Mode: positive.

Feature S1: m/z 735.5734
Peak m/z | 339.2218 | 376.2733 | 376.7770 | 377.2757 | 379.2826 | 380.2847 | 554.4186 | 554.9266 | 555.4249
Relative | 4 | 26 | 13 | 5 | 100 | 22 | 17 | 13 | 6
Composition C42H80NaO8+; not identified further. Likely class: Glycerolipids. It comes off at 9.8 min.
Annotated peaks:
554.4186 = C32H58O7+•

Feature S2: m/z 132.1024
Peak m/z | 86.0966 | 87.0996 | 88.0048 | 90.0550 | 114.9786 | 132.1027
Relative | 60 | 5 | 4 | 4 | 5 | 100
C6H14NO2+; most likely C6H13NO2 as [M+H]+. No structure assigned. Likely class: Carboxylic acids and derivatives. It comes off at 11.3 min.
Annotated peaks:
132.1027 = C6H14NO2+ (precursor)
90.0550 = C3H8NO2+ loss of C3H6
86.0966 = C5H12N+ loss of CH2O2
Ranked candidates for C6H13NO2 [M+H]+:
2-(propylamino)propanoic acid, CCCNC(C)C(=O)O (7%)
Leucine, CC(C)CC(N)C(=O)O (7%)
none of these (86%)

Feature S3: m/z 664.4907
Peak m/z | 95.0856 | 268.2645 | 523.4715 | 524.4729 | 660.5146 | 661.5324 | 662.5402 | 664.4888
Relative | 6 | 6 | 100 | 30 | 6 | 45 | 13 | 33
Level 3: PE 30:0 | C35H70NO8P | [M+H]+. It comes off at 12.6 min.
Annotated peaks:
664.4888 = C35H71NO8P+ (precursor)
523.4715 = C33H63O4+ loss of C2H8NO4P
95.0856 = C7H11+

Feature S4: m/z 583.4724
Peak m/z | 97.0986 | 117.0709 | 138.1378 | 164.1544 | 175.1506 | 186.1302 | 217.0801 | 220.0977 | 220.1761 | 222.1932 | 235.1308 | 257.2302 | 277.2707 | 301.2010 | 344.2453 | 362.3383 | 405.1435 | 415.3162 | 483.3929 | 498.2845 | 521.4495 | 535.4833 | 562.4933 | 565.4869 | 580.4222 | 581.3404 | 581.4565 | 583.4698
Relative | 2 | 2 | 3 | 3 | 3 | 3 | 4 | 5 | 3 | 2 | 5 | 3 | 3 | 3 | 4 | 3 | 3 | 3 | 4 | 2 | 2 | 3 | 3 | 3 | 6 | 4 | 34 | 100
Unknown. It comes off at 12.4 min.

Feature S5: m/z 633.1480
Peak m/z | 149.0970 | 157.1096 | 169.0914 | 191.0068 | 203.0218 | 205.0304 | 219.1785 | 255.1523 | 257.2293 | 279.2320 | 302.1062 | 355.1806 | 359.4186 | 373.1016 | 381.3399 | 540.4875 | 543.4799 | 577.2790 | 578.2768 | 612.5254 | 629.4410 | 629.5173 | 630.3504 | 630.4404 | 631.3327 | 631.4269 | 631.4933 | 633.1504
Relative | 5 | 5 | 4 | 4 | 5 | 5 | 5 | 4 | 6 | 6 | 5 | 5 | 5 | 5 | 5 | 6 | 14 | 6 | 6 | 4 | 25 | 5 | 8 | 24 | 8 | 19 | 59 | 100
Not annotated. It comes off at 11.5 min.

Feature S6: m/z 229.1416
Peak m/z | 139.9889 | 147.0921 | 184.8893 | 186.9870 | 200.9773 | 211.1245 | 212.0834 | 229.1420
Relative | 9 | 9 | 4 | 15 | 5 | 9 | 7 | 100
Unknown. It comes off at 12.6 min.

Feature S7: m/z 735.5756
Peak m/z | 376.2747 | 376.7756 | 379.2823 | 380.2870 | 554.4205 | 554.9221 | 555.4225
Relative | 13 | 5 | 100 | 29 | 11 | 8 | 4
Composition C42H80NaO8+; not identified further. Likely class: Glycerolipids. It comes off at 9.8 min.

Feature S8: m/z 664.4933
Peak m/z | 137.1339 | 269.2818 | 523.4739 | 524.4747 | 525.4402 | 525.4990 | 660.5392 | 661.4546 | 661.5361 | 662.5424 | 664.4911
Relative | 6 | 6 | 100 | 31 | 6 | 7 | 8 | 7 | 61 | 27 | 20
phosphatidylethanolamine; PE 30:0; C35H70NO8P; [M+H]+. It comes off at 12.6 min.

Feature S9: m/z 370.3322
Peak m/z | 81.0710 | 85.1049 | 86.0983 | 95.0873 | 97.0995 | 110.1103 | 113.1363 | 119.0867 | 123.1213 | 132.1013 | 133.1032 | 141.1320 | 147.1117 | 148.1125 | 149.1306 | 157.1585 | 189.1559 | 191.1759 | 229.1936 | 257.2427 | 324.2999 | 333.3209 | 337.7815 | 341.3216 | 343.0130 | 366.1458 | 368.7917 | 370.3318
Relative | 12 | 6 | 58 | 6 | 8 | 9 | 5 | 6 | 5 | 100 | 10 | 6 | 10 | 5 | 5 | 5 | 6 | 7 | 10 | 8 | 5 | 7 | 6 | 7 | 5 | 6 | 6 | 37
Composition C22H44NO3+; not identified further. It comes off at 10.2 min.
Annotated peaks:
370.3318 = C22H44NO3+ (precursor)
157.1585 = C10H21O+
132.1013 = C6H14NO2+

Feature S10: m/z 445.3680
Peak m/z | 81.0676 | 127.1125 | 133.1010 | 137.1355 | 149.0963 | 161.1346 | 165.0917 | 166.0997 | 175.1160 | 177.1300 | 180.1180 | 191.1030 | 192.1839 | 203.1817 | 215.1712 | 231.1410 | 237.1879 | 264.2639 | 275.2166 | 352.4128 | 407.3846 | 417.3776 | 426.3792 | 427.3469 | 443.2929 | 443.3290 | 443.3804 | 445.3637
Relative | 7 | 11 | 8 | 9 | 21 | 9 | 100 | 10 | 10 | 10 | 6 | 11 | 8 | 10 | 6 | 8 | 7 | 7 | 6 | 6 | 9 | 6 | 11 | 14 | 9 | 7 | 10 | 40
Composition C29H49O3+; not identified further. It comes off at 11.0 min.
Annotated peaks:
445.3637 = C29H49O3+ (precursor)
165.0917 = C10H13O2+
149.0963 = C10H13O+
133.1010 = C10H13+
127.1125 = C8H15O+

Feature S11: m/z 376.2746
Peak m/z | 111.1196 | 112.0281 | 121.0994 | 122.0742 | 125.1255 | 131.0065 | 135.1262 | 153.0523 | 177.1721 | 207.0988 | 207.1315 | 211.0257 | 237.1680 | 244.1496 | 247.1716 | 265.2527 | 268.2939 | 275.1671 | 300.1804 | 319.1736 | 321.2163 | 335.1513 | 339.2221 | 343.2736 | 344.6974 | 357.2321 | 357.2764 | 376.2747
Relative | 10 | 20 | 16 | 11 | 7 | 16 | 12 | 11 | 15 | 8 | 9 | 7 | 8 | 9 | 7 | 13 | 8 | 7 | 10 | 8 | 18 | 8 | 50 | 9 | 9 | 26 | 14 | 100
No annotation. It comes off at 9.9 min.

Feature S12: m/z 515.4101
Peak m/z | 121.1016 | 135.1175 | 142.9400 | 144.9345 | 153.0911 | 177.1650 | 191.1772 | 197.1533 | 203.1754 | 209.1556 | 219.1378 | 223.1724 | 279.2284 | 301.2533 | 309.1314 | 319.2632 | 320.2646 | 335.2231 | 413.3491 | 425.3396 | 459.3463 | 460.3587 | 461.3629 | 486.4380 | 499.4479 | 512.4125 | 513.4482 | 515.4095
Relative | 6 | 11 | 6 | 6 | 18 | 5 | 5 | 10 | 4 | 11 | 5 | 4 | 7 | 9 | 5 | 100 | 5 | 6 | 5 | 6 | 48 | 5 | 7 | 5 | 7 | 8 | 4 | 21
Composition C33H55O4+; not identified further. It comes off at 12.4 min.
Annotated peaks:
515.4095 = C33H55O4+ (precursor)
461.3629 = C29H49O4+ loss of C4H6
459.3463 = C29H47O4+ loss of C4H8
425.3396 = C29H45O2+ loss of C4H10O2
319.2632 = C21H35O2+ loss of C12H20O2
301.2533 = C21H33O+
219.1378 = C14H19O2+
197.1533 = C12H21O2+
153.0911 = C9H13O2+
135.1175 = C10H15+
121.1016 = C9H13+

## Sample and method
Source: Mus musculus
Mass spectrometer: maXis
Study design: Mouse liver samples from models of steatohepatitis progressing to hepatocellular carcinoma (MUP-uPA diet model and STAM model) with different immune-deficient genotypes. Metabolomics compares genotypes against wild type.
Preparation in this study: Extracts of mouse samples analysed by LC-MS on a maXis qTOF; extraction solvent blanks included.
Genotype: Cd8a knockout
Model: STAM
Project: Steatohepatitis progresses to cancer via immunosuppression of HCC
